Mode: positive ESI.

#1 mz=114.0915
**dominant, 50-100%** 114.0918 [C6H12NO+ precursor]
**minor, 4-15%** 69.0703 [C5H9+ (CH3NO lost)] / 79.0546 [C6H7+ (H2O + NH3 lost)] / 96.0812 [C6H10N+ (H2O lost)]
**trace, 0-4%** 97.0653 [C6H9O+ (NH3 lost)] / 95.0495 / 67.0545 [C5H7+ (CH5NO lost)] / 55.0544 [C4H7+ (C2H5NO lost)] / 86.0968 [C5H12N+ (CO lost)] / 68.0497 [C4H6N+ (C2H6O lost)] / 72.0812 [C4H10N+ (C2H2O lost)] / 105.0450 / 89.9637
Assignment: Composition C6H12NO+; not identified further. Retention 2.2 min. CE 35.

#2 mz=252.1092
**dominant, 50-100%** 136.0623 [C5H6N5+]
**minor, 4-15%** 101.0602 [C5H9O2+] / 59.0495 [C3H7O+]
Assignment: C10H14N5O3+; most likely C10H13N5O3 as [M+H]+. No structure assigned. Retention 2.2 min. CE 35.
Ranked candidates for C10H13N5O3 [M+H]+: Deoxyadenosine, Nc1ncnc2c1ncn2C1CC(O)C(CO)O1, p=24% | cordycepin, Nc1ncnc2c1ncn2C1OC(CO)CC1O, p=8% | 5'-deoxyadenosine, CC1OC(n2cnc3c(N)ncnc32)C(O)C1O, p=4% | none of these, p=64%

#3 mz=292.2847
**dominant, 50-100%** 59.0495 [C3H7O+] / 71.0859 [C5H11+]
**major, 15-50%** 57.0702 [C4H9+] / 85.1016 [C6H13+]
**minor, 4-15%** 117.0915 [C6H13O2+] / 135.1018 [C6H15O3+] / 83.0858 [C6H11+]
Assignment: C16H38NO3+; most likely C16H34O3 as [M+NH4]+. No structure assigned. Retention 2.2 min. CE 35.

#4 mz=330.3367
**dominant, 50-100%** 330.3379 [C20H44NO2+ precursor]
**minor, 4-15%** 88.0760 / 312.3265 [C20H42NO+ (H2O lost)] / 70.0653
**trace, 0-4%** 106.0864 / 81.0196 / 258.9300 / 72.9340
Assignment: Composition C20H44NO2+; not identified further. Retention 2.2 min. CE 35.

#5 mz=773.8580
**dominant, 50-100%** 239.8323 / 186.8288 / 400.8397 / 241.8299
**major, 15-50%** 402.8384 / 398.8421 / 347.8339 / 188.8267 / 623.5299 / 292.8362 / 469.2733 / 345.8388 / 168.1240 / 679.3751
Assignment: No annotation. Retention 2.2 min. CE 35.

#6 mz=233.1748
**dominant, 50-100%** 57.0338 [C3H5O+]
**major, 15-50%** 59.0496 [C3H7O+]
**minor, 4-15%** 72.0811 / 168.8591 / 204.9254 / 53.9652
Assignment: Composition C12H25O4+; not identified further. Retention 2.2 min. CE 35.
Ranked candidates: Tetrapropylene glycol, CC(O)COC(C)COC(C)COC(C)CO as [M+H-H2O]+, p=4% | CC(O)COC(C)COCC(C)OCC(C)O as [M+H-H2O]+, p=3% | CC=COCC(C)OCC(C)OCC(C)O as [M+H]+, p=3% | none of these, p=90%

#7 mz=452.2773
**dominant, 50-100%** 311.2589 [C19H35O3+]
**major, 15-50%** 112.8959 / 62.0603 [C2H8NO+]
**minor, 4-15%** 114.8931 / 141.0273 / 197.0411
Assignment: Lipid: LPE 16:1 (C21H42NO7P, [M+H]+). Double-bond position and branching are not determined. Retention 2.2 min. CE 35.

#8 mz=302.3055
**dominant, 50-100%** 302.3064 [C18H40NO2+ precursor]
**major, 15-50%** 86.0968 / 72.0811 / 185.1654
**minor, 4-15%** 88.0759 / 70.0653 / 112.8959 / 284.2959 [C18H38NO+ (H2O lost)]
**trace, 0-4%** 213.1606 / 106.0863 / 102.0918 / 148.1735 / 95.0837 / 111.1235
Assignment: Composition C18H40NO2+; not identified further. Retention 2.2 min. CE 35.

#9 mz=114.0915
**dominant, 50-100%** 114.0919 [C6H12NO+ precursor]
**minor, 4-15%** 79.0546 [C6H7+ (H2O + NH3 lost)] / 69.0703 [C5H9+ (CH3NO lost)] / 96.0813 [C6H10N+ (H2O lost)]
**trace, 0-4%** 97.0651 [C6H9O+ (NH3 lost)] / 67.0545 [C5H7+ (CH5NO lost)] / 72.0811 [C4H10N+ (C2H2O lost)] / 68.0497 [C4H6N+ (C2H6O lost)] / 55.0181 [C3H3O+ (C3H9N lost)] / 55.0545 [C4H7+ (C2H5NO lost)] / 86.0968 [C5H12N+ (CO lost)] / 95.0496 / 71.0859 [C5H11+ (HNCO lost)] / 80.9015
Assignment: Composition C6H12NO+; not identified further. Retention 2.3 min. CE 35.

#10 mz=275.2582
**dominant, 50-100%** 59.0495 [C3H7O+] / 57.0702 [C4H9+]
**major, 15-50%** 71.0859 [C5H11+] / 85.1016 [C6H13+]
Assignment: C16H35O3+; most likely C16H34O3 as [M+H]+. No structure assigned. Retention 2.3 min. CE 35.
Ranked candidates for C16H34O3 [M+H]+: 1-(1-decoxypropan-2-yloxy)propan-2-ol, CCCCCCCCCCOCC(C)OCC(C)O, p=11% | CC(C)CCCC(C)CCOCC(C)OCC(C)O (in silico), p=8% | none of these, p=81%

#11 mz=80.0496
**dominant, 50-100%** 80.0499 [C5H6N+ precursor]
**minor, 4-15%** 53.0389 [C4H5+ (HCN lost)]
**trace, 0-4%** 63.9980 / 53.0834
Assignment: Composition C5H6N+; not identified further. Possibly formed in the source. Retention 2.3 min. CE 35.

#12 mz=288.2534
**dominant, 50-100%** 288.2542 [C16H34NO3+ precursor]
**major, 15-50%** 270.2441 [C16H32NO2+ (H2O lost)] / 112.8964 / 86.0967 [C5H12N+]
**minor, 4-15%** 72.0810 [C4H10N+] / 88.0760 [C4H10NO+] / 70.0654 [C4H8N+] / 102.0917 [C5H12NO+] / 226.2530 [C15H32N+ (CH2O3 lost)] / 185.1659 / 106.0866 [C4H12NO2+] / 118.8876 / 139.0072
Assignment: Composition C16H34NO3+; not identified further. Retention 2.3 min. CE 35.

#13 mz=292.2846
**dominant, 50-100%** 59.0495 [C3H7O+] / 57.0702 [C4H9+]
**major, 15-50%** 71.0859 [C5H11+] / 85.1016 [C6H13+]
**minor, 4-15%** 117.0914 [C6H13O2+] / 135.1018 [C6H15O3+]
Assignment: C16H38NO3+; most likely C16H34O3 as [M+NH4]+. No structure assigned. Retention 2.3 min. CE 35.

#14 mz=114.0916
**dominant, 50-100%** 114.0918 [C6H12NO+ precursor]
**minor, 4-15%** 69.0703 [C5H9+ (CH3NO lost)] / 79.0546 [C6H7+ (H2O + NH3 lost)] / 96.0813 [C6H10N+ (H2O lost)]
**trace, 0-4%** 97.0650 [C6H9O+ (NH3 lost)] / 68.0497 [C4H6N+ (C2H6O lost)] / 67.0544 [C5H7+ (CH5NO lost)] / 95.0495 / 55.0545 [C4H7+ (C2H5NO lost)] / 86.0968 [C5H12N+ (CO lost)] / 72.0812 [C4H10N+ (C2H2O lost)] / 57.0700 [C4H9+ (C2H3NO lost)] / 93.0743
Assignment: Composition C6H12NO+; not identified further. Retention 2.3 min. CE 35.

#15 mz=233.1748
**dominant, 50-100%** 57.0338 [C3H5O+]
**major, 15-50%** 59.0495 [C3H7O+]
**minor, 4-15%** 81.0703 [C6H9+] / 154.1828 / 190.0242 / 50.9969
Assignment: Composition C12H25O4+; not identified further. Retention 2.3 min. CE 35.
Ranked candidates: C=CCOCC(C)OCC(C)OCC(C)O as [M+H]+, p=5% | Tetrapropylene glycol, CC(O)COC(C)COC(C)COC(C)CO as [M+H-H2O]+, p=5% | none of these, p=90%

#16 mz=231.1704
**dominant, 50-100%** 72.0812 [C4H10N+]
**major, 15-50%** 86.0968 [C5H12N+]
**minor, 4-15%** 55.0545 [C4H7+] / 112.8959
Assignment: C11H23N2O3+; most likely C11H22N2O3 as [M+H]+. No structure assigned. Class: Carboxylic acids and derivatives. Retention 2.3 min. CE 35.
Ranked candidates for C11H22N2O3 [M+H]+: Valylleucine, CC(C)CC(NC(=O)C(N)C(C)C)C(=O)O, p=8% | ValylIsoleucine, CCC(C)C(NC(=O)C(N)C(C)C)C(=O)O, p=5% | none of these, p=87%

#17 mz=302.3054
**dominant, 50-100%** 302.3062 [C18H40NO2+ precursor]
**major, 15-50%** 86.0969
**minor, 4-15%** 72.0810 / 112.8959 / 88.0759 / 185.1655 / 70.0653 / 102.0916 / 106.0867 / 284.2961 [C18H38NO+ (H2O lost)]
**trace, 0-4%** 102.1089 / 167.9950 / 173.1161
Assignment: Composition C18H40NO2+; not identified further. Retention 2.3 min. CE 35.

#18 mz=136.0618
**dominant, 50-100%** 136.0622 [C5H6N5+ precursor]
**major, 15-50%** 119.0357 [C5H3N4+ (NH3 lost)]
**minor, 4-15%** 92.0245 [C4H2N3+ (CH4N2 lost)] / 94.0401 [C4H4N3+ (CH2N2 lost)]
**trace, 0-4%** 67.0294 [C3H3N2+ (C2H3N3 lost)] / 109.0512 [C4H5N4+ (HCN lost)] / 91.0544 / 110.1518 / 82.8949 / 55.9435 / 86.9315
Assignment: Composition C5H6N5+; not identified further. Class: Imidazopyrimidines. Retention 2.3 min. CE 35.

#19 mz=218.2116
**dominant, 50-100%** 218.2121 [C12H28NO2+ precursor]
**major, 15-50%** 88.0761 [C4H10NO+]
**minor, 4-15%** 70.0655 [C4H8N+] / 106.0867 [C4H12NO2+] / 200.2015 [C12H26NO+ (H2O lost)] / 118.0868 [C5H12NO2+] / 102.0917 [C5H12NO+] / 71.0858 [C5H11+]
**trace, 0-4%** 57.0700 [C4H9+] / 78.0552 [C2H8NO2+] / 74.0603 [C3H8NO+] / 75.0030 / 62.0603 [C2H8NO+] / 147.0588
Assignment: Composition C12H28NO2+; not identified further. Class: Organonitrogen compounds. Retention 2.3 min. CE 35.

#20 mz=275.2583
**dominant, 50-100%** 59.0495 [C3H7O+] / 57.0702 [C4H9+]
**major, 15-50%** 71.0859 [C5H11+] / 85.1016 [C6H13+]
**minor, 4-15%** 117.0911 [C6H13O2+]
Assignment: C16H35O3+; most likely C16H34O3 as [M+H]+. No structure assigned. Retention 2.3 min. CE 35.
Ranked candidates for C16H34O3 [M+H]+: 1-(1-decoxypropan-2-yloxy)propan-2-ol, CCCCCCCCCCOCC(C)OCC(C)O, p=11% | CC(C)CCCC(C)CCOCC(C)OCC(C)O (in silico), p=8% | none of these, p=81%

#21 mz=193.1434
**dominant, 50-100%** 59.0495 [C3H7O+]
**minor, 4-15%** 64.8825 / 57.0335 [C3H5O+] / 162.7940
Assignment: C9H21O4+; most likely C9H20O4 as [M+H]+. No structure assigned. Class: Organooxygen compounds. Retention 2.4 min. CE 35.
Ranked candidates for C9H20O4 [M+H]+: 2-[2-(2-hydroxypropoxy)propoxy]propan-1-ol, CC(O)COC(C)COC(C)CO, p=19% | 1-[2-(2-hydroxypropoxy)propoxy]propan-2-ol, CC(O)COCC(C)OCC(C)O, p=10% | 3-[3-(3-hydroxypropoxy)propoxy]propan-1-ol, OCCCOCCCOCCCO, p=7% | none of these, p=64%

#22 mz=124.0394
**dominant, 50-100%** 124.0399 [C6H6NO2+ precursor]
**major, 15-50%** 80.0499 [C5H6N+ (CO2 lost)] / 96.0448 [C5H6NO+ (CO lost)]
**trace, 0-4%** 68.0499 [C4H6N+ (C2O2 lost)] / 78.0342 [C5H4N+ (CH2O2 lost)]
Assignment: Level 2: nicotinic acid | C6H5NO2 | [M+H]+ | O=C(O)c1cccnc1 The spectrum does not separate it from Isonicotinic acid (O=C(O)c1ccncc1). Belongs to Organoheterocyclic compounds > Pyridines and derivatives. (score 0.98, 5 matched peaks). Retention 2.4 min. CE 35.

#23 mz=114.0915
**dominant, 50-100%** 114.0918 [C6H12NO+ precursor]
**minor, 4-15%** 79.0546 [C6H7+ (H2O + NH3 lost)] / 69.0702 [C5H9+ (CH3NO lost)] / 96.0811 [C6H10N+ (H2O lost)] / 55.0545 [C4H7+ (C2H5NO lost)]
**trace, 0-4%** 67.0544 [C5H7+ (CH5NO lost)] / 97.0650 [C6H9O+ (NH3 lost)] / 55.0180 [C3H3O+ (C3H9N lost)] / 68.0498 [C4H6N+ (C2H6O lost)] / 86.0966 [C5H12N+ (CO lost)] / 95.0495 / 72.0810 [C4H10N+ (C2H2O lost)] / 79.9043 / 70.0654 [C4H8N+ (C2H4O lost)]
Assignment: Composition C6H12NO+; not identified further. Retention 2.4 min. CE 35.

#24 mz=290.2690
**dominant, 50-100%** 290.2700 [C16H36NO3+ precursor]
**major, 15-50%** 272.2592 [C16H34NO2+ (H2O lost)]
**minor, 4-15%** 88.0762 [C4H10NO+] / 118.0868 [C5H12NO2+] / 106.0867 [C4H12NO2+] / 55.0546 [C4H7+] / 69.0703 [C5H9+] / 70.0653 [C4H8N+] / 112.8960 / 83.0858 [C6H11+] / 114.8934
**trace, 0-4%** 75.0442 [C3H7O2+] / 254.2484 [C16H32NO+ (2 H2O lost)] / 102.0916 [C5H12NO+]
Assignment: C16H36NO3+; most likely C16H35NO3 as [M+H]+. No structure assigned. Class: Organonitrogen compounds. Retention 2.4 min. CE 35.
Ranked candidates for C16H35NO3 [M+H]+: 1-[bis(2-hydroxyethyl)amino]dodecan-2-ol, CCCCCCCCCCC(O)CN(CCO)CCO, p=14% | none of these, p=86%

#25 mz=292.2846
**dominant, 50-100%** 59.0495 [C3H7O+]
**major, 15-50%** 71.0859 [C5H11+] / 57.0702 [C4H9+] / 85.1016 [C6H13+]
**minor, 4-15%** 117.0913 [C6H13O2+] / 135.1021 [C6H15O3+] / 114.8932
Assignment: C16H38NO3+; most likely C16H34O3 as [M+NH4]+. No structure assigned. Retention 2.4 min. CE 35.

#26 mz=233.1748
**dominant, 50-100%** 57.0339 [C3H5O+]
**major, 15-50%** 59.0495 [C3H7O+]
**minor, 4-15%** 155.9070 / 55.0668 / 94.9061 / 163.0860 / 188.0604 / 72.8883 / 65.9227
Assignment: Composition C12H25O4+; not identified further. Retention 2.4 min. CE 35.
Ranked candidates: Tetrapropylene glycol, CC(O)COC(C)COC(C)COC(C)CO as [M+H-H2O]+, p=5% | CC=COC(C)COCC(C)OCC(C)O as [M+H]+ (in silico), p=3% | 3-[3-(3-prop-2-enoxypropoxy)propoxy]propan-1-ol, C=CCOCCCOCCCOCCCO as [M+H]+, p=3% | none of these, p=89%

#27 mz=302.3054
**dominant, 50-100%** 302.3062 [C18H40NO2+ precursor]
**major, 15-50%** 86.0967
**minor, 4-15%** 70.0655 / 72.0811 / 88.0760 / 112.8959 / 284.2952 [C18H38NO+ (H2O lost)] / 185.1655 / 157.8339 / 162.9552 / 107.1083 / 61.9005
Assignment: Composition C18H40NO2+; not identified further. Retention 2.4 min. CE 35.

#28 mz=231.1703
**dominant, 50-100%** 72.0812 [C4H10N+]
**minor, 4-15%** 86.0968 [C5H12N+] / 55.0545 [C4H7+] / 53.0493 / 54.0783 / 81.9363
Assignment: C11H23N2O3+; most likely C11H22N2O3 as [M+H]+. No structure assigned. Class: Carboxylic acids and derivatives. Retention 2.4 min. CE 35.
Ranked candidates for C11H22N2O3 [M+H]+: Valylleucine, CC(C)CC(NC(=O)C(N)C(C)C)C(=O)O, p=8% | ValylIsoleucine, CCC(C)C(NC(=O)C(N)C(C)C)C(=O)O, p=5% | none of these, p=87%

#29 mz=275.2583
**dominant, 50-100%** 59.0495 [C3H7O+] / 71.0859 [C5H11+]
**major, 15-50%** 85.1016 [C6H13+] / 57.0702 [C4H9+]
**minor, 4-15%** 69.0701 [C5H9+]
Assignment: C16H35O3+; most likely C16H34O3 as [M+H]+. No structure assigned. Retention 2.4 min. CE 35.
Ranked candidates for C16H34O3 [M+H]+: 1-(1-decoxypropan-2-yloxy)propan-2-ol, CCCCCCCCCCOCC(C)OCC(C)O, p=11% | CC(C)CCCC(C)CCOCC(C)OCC(C)O (in silico), p=8% | none of these, p=81%

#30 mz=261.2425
**dominant, 50-100%** 59.0495 [C3H7O+] / 112.8962
**major, 15-50%** 57.0702 [C4H9+] / 71.0859 [C5H11+] / 103.0758 [C5H11O2+] / 85.1017 [C6H13+]
**minor, 4-15%** 228.7566 / 127.0388 / 105.0317 / 53.9256
Assignment: C15H33O3+; most likely C15H32O3 as [M+H]+. No structure assigned. Class: Organooxygen compounds. Retention 2.4 min. CE 35.
Ranked candidates for C15H32O3 [M+H]+: 1-[2-(2-methoxyethoxy)ethoxy]decane, CCCCCCCCCCOCCOCCOC, p=45% | none of these, p=55%

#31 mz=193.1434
**dominant, 50-100%** 59.0495 [C3H7O+]
**minor, 4-15%** 57.0337 [C3H5O+] / 51.0349 / 50.9708
Assignment: Composition C9H21O4+; not identified further. Retention 2.4 min. CE 35.
Ranked candidates for C9H20O4 [M+H]+: 2-[2-(2-hydroxypropoxy)propoxy]propan-1-ol, CC(O)COC(C)COC(C)CO, p=26% | CC(CO)OCCCOCCCO (in silico), p=4% | none of these, p=70%

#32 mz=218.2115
**dominant, 50-100%** 218.2122 [C12H28NO2+ precursor] / 118.0867 [C5H12NO2+]
**major, 15-50%** 88.0760 [C4H10NO+] / 78.0553 [C2H8NO2+]
**minor, 4-15%** 57.0701 [C4H9+] / 70.0654 [C4H8N+] / 106.0863 [C4H12NO2+] / 60.0448 [C2H6NO+] / 71.0858 [C5H11+] / 187.8620 / 64.0083 / 181.8605 / 55.9713
Assignment: Composition C12H28NO2+; not identified further. Retention 2.4 min. CE 35.
Ranked candidates: Dodecanoic acid, CCCCCCCCCCCC(=O)O as [M+NH4]+, p=30% | 2-[2-hydroxyethyl(octyl)amino]ethanol, CCCCCCCCN(CCO)CCO as [M+H]+, p=15% | none of these, p=55%

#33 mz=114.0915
**dominant, 50-100%** 114.0918 [C6H12NO+ precursor]
**minor, 4-15%** 79.0546 [C6H7+ (H2O + NH3 lost)] / 69.0703 [C5H9+ (CH3NO lost)] / 96.0813 [C6H10N+ (H2O lost)]
**trace, 0-4%** 97.0651 [C6H9O+ (NH3 lost)] / 95.0495 / 68.0497 [C4H6N+ (C2H6O lost)] / 67.0545 [C5H7+ (CH5NO lost)] / 72.0810 [C4H10N+ (C2H2O lost)] / 55.0545 [C4H7+ (C2H5NO lost)] / 86.0967 [C5H12N+ (CO lost)] / 70.0654 [C4H8N+ (C2H4O lost)] / 78.9037 / 55.0181 [C3H3O+ (C3H9N lost)]
Assignment: Composition C6H12NO+; not identified further. Retention 2.5 min. CE 35.

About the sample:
Organism: Vibrio cholerae
Acquired on: Thermo Fusion Orbitrap
Run details: strain: N16961 background; material: bacterial cells; method: hilic pos
Project: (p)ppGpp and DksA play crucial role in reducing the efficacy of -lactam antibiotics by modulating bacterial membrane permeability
